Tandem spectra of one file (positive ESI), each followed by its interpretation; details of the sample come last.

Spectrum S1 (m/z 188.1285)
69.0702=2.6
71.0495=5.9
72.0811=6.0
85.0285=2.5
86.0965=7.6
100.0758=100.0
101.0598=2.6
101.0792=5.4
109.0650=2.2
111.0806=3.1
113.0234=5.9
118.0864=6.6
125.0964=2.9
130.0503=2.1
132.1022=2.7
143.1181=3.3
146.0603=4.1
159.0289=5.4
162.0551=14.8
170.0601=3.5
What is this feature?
Main product ions: 118.0864 C5H12NO2+, 100.0758 C5H10NO+, 86.0965 C5H12N+. Composition C9H18NO3+; not identified further. Estimated probability 1.00. Observed at 2.0 min.

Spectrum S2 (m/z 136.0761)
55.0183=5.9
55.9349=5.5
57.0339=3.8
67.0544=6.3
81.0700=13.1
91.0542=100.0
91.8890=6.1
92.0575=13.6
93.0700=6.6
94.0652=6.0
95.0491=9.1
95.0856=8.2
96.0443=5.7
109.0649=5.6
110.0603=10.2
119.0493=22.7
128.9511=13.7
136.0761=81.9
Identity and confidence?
Composition C8H10NO+; not identified further. Estimated probability 1.00. Observed at 2.0 min.

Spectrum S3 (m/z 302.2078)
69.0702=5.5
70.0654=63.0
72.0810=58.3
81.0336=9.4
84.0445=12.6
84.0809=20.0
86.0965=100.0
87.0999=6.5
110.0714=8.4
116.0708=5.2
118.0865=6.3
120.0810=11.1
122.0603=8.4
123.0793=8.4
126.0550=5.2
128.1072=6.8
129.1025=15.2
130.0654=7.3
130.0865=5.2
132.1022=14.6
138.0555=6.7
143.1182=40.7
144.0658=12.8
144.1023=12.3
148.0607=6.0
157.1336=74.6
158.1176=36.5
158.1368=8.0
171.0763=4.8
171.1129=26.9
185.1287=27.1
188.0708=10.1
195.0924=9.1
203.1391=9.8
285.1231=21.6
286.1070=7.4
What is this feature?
Fragments: 157.1336 C8H17N2O+, 86.0965 C5H12N+, 70.0654 C4H8N+. C14H28N3O4+; most likely C14H27N3O4 as [M+H]+. No structure assigned. Estimated probability 0.96. Observed at 2.2 min.
Chance of each structure for C14H27N3O4 [M+H]+: 0.08 Ala-Ile-Val, CCC(C)C(NC(=O)C(C)N)C(=O)NC(C(=O)O)C(C)C | 0.07 Ala-Val-Ile, CCC(C)C(NC(=O)C(NC(=O)C(C)N)C(C)C)C(=O)O | 0.85 none of these

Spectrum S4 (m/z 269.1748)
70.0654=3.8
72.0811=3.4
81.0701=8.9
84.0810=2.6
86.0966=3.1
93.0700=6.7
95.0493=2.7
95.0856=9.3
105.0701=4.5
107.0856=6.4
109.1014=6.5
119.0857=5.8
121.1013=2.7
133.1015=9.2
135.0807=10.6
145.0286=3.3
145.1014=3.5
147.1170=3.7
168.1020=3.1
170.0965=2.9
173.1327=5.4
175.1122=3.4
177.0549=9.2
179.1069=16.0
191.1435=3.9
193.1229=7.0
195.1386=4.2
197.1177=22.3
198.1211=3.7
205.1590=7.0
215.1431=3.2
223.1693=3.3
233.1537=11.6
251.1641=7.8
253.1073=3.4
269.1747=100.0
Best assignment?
Main product ions: 233.1537 C15H21O2+, 197.1177 C11H17O3+, 179.1069 C11H15O2+. Level 4: C15H25O4+. Observed at 2.6 min.

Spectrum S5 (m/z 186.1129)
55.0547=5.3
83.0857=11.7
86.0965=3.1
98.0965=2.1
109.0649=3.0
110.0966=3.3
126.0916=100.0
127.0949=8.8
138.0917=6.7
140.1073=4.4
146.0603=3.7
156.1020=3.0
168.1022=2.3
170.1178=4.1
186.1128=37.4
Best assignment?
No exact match. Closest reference: Levetiracetam acid, CCC(C(=O)O)N1CCCC1=O ([M+H]+ 172.0968), shifted by +14.0157 (+CH2). Likely C9H15NO3, observed as [M+H]+. Treat the relationship as a lead only. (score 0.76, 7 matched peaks). Observed at 2.6 min.

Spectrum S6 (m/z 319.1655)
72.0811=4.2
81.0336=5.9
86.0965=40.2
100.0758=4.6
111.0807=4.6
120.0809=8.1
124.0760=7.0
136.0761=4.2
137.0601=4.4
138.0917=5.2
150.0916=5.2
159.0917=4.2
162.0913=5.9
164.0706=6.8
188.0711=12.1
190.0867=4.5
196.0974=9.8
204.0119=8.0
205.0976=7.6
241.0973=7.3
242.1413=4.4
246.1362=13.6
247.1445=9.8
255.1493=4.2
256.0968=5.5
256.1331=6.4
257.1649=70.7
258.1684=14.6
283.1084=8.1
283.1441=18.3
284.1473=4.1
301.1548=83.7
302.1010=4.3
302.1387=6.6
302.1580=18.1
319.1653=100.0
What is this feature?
Main product ions: 301.1548 C17H21N2O3+, 283.1441 C17H19N2O2+, 257.1649 C16H21N2O+, 86.0965 C5H12N+. C17H23N2O4+; most likely C17H22N2O4 as [M+H]+. No structure assigned. Estimated probability 0.89. Observed at 2.9 min.

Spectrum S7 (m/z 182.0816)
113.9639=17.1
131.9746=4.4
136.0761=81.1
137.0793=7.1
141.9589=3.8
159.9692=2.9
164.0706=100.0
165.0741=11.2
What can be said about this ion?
C9H12NO3+; most likely C9H11NO3 as [M+H]+. No structure assigned. Estimated probability 0.90. Observed at 2.9 min.

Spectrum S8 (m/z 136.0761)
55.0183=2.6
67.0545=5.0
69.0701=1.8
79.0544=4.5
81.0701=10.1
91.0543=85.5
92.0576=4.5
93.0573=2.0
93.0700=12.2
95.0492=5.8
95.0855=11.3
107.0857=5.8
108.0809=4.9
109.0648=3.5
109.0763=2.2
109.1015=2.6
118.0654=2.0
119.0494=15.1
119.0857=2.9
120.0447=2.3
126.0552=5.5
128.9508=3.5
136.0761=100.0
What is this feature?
Composition C8H10NO+; not identified further. Estimated probability 1.00. Observed at 2.9 min.

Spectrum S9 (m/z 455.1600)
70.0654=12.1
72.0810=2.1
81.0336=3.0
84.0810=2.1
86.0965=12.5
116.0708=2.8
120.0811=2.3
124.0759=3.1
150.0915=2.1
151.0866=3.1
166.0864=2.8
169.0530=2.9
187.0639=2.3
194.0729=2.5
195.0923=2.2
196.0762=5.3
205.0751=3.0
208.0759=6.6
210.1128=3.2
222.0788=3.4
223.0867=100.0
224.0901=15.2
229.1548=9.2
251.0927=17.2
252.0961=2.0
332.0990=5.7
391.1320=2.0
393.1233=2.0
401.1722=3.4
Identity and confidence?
Fragment formulas: 251.0927 C14H11N4O+, 223.0867 C14H11N2O+, 86.0965 C5H12N+, 70.0654 C4H8N+. C22H24ClN6O3+; most likely C22H23ClN6O3 as [M+H]+. No structure assigned. Estimated probability 0.95. Observed at 3.0 min.

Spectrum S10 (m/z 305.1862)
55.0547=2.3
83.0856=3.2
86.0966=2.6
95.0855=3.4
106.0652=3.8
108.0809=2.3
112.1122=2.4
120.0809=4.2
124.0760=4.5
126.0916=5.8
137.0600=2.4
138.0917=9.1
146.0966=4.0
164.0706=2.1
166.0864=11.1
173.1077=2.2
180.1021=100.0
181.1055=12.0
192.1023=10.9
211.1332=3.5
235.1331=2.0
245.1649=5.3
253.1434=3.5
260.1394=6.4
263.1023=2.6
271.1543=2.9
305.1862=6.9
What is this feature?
Composition C17H25N2O3+; not identified further. Estimated probability 0.98. Observed at 3.0 min.

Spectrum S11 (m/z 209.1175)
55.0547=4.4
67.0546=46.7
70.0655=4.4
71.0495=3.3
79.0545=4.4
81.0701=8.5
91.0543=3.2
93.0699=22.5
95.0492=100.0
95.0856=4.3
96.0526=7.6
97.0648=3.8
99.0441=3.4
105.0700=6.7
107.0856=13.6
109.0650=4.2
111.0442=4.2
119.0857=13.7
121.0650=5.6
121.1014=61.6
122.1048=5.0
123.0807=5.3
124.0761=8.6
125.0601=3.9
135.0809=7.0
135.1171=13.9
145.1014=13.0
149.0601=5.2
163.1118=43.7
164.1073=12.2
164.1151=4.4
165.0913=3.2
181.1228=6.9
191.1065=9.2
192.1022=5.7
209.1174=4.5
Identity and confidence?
Composition C12H17O3+; not identified further. Estimated probability 0.99. Observed at 3.0 min.

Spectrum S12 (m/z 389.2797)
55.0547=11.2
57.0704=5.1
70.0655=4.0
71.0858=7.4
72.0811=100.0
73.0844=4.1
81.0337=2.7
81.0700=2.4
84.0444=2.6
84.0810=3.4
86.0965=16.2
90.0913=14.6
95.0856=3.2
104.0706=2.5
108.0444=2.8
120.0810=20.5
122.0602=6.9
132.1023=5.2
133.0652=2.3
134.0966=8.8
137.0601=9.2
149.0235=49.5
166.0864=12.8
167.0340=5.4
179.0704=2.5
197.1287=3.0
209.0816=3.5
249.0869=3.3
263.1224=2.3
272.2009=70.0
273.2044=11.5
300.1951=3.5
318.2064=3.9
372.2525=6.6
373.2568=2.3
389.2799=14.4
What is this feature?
C23H37N2O3+; most likely C23H36N2O3 as [M+H]+. No structure assigned. Estimated probability 0.73. Observed at 3.2 min.
Chance of each structure for C23H36N2O3 [M+H]+: 0.19 o-Hydroxyfinasteride, CC(C)(CO)NC(=O)C1CCC2C3CCC4NC(=O)C=CC4(C)C3CCC12C | 0.06 CC(C)C1CCC(C(=O)NC(Cc2ccccc2)C(=O)OCC(C)(C)N)CC1 (in silico) | 0.75 none of these

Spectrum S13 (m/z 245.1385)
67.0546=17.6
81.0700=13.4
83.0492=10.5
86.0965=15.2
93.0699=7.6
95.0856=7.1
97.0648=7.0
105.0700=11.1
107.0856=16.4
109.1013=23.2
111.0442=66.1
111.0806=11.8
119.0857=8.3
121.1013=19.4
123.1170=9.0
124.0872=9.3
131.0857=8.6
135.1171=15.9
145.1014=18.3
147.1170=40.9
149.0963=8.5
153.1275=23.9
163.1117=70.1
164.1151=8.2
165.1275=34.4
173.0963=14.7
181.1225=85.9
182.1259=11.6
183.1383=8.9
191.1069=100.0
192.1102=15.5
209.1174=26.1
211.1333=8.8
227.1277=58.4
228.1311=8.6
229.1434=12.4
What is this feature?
Assigned ions: 191.1069 C12H15O2+, 181.1225 C11H17O2+, 163.1117 C11H15O+. C12H21O5+ fits the precursor and fragments; [M+H]+ of C12H20O5. Structure not assigned. Observed at 3.2 min.

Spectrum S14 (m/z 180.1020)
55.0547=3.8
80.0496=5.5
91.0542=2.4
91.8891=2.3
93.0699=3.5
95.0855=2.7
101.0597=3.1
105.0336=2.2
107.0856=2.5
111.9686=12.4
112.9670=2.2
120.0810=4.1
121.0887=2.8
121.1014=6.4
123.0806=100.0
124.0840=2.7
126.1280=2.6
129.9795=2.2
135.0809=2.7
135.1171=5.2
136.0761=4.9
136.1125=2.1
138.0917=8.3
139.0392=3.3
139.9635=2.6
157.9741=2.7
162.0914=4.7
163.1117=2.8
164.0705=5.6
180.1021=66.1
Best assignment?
Peaks explained: 164.0705 C9H10NO2+, 138.0917 C8H12NO+, 136.0761 C8H10NO+, 123.0806 C8H11O+, 121.1014 C9H13+, 80.0496 C5H6N+. Composition C10H14NO2+; not identified further. Estimated probability 1.00. Observed at 3.5 min.

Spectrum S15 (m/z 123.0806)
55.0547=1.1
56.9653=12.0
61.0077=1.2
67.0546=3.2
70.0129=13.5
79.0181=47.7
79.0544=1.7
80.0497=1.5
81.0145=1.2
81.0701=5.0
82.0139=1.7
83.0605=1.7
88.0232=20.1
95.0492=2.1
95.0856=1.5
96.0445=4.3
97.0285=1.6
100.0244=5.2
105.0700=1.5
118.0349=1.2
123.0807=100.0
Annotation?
Composition C8H11O+; not identified further. Possibly formed in the source. Estimated probability 1.00. Observed at 3.5 min.

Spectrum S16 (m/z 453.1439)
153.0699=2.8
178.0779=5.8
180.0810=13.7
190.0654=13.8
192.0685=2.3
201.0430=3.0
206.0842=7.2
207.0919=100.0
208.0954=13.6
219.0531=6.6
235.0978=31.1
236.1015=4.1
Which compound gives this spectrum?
Composition C22H22ClN6O3+; not identified further. Estimated probability 0.93. Observed at 3.5 min.

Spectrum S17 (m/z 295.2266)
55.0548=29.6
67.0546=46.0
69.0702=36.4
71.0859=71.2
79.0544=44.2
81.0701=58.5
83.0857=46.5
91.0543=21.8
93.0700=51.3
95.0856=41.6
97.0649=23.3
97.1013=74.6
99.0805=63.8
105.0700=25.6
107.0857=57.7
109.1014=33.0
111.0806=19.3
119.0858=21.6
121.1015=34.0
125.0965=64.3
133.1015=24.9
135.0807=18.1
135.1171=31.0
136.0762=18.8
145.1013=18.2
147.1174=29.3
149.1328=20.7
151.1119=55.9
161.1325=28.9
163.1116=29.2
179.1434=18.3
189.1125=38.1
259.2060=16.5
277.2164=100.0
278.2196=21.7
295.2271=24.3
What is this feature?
Composition C18H31O3+; not identified further. Estimated probability 1.00. Observed at 3.8 min.

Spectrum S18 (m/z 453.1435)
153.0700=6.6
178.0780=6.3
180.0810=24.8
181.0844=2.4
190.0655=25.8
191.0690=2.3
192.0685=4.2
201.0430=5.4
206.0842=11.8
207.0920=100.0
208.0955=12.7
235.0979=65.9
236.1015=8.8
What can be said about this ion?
Composition C22H22ClN6O3+; not identified further. Estimated probability 0.93. Observed at 3.8 min.
